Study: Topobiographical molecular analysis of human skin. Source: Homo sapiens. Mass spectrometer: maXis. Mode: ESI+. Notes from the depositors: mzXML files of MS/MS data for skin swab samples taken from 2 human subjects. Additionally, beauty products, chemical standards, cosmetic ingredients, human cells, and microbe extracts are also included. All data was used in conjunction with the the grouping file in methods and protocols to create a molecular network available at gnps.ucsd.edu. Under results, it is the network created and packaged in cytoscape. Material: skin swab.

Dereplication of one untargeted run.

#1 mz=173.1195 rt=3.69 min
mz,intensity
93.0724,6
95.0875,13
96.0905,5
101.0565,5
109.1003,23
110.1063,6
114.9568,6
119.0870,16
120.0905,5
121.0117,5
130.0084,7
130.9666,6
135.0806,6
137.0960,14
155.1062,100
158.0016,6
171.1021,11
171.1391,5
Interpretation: Assigned ions: 155.1062 C9H15O2+, 109.1003 C8H13+. C9H17O3+; most likely C9H16O3 as [M+H]+. No structure assigned. Confidence 0.92.
Chance of each structure for C9H16O3 [M+H]+: 4-oxononanoic acid, CCCCCC(=O)CCC(=O)O (0.19) | 6-(2-hydroxybutyl)oxan-2-one, CCC(O)CC1CCCC(=O)O1 (0.06) | not listed (0.75)

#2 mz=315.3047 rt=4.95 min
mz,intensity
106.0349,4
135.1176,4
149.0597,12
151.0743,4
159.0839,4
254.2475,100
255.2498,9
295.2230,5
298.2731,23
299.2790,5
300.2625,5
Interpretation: Fragment formulas: 298.2731 C18H36NO2+, 254.2475 C16H32NO+, 135.1176 C10H15+. C18H39N2O2+; most likely C18H38N2O2 as [M+H]+. No structure assigned. Confidence 0.91.
Chance of each structure for C18H38N2O2 [M+H]+: N-[2-(2-hydroxyethylamino)ethyl]tetradecanamide, CCCCCCCCCCCCCC(=O)NCCNCCO (0.14) | not listed (0.86)

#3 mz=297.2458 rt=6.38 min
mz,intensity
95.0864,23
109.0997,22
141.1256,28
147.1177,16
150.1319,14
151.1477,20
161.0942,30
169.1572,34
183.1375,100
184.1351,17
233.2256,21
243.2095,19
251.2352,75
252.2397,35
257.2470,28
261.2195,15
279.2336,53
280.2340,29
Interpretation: Assigned ions: 251.2352 C17H31O+, 183.1375 C11H19O2+, 169.1572 C11H21O+, 161.0942 C11H13O+, 141.1256 C9H17O+, 95.0864 C7H11+. Composition C18H33O3+; not identified further. Confidence 0.99.

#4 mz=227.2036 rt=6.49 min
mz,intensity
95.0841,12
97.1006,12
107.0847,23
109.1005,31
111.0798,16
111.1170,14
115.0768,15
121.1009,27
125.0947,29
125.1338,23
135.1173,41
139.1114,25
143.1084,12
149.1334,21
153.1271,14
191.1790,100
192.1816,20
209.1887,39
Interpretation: Assigned ions: 209.1887 C14H25O+, 191.1790 C14H23+, 109.1005 C8H13+. C14H27O2+; most likely C14H26O2 as [M+H]+. No structure assigned. Confidence 0.91.
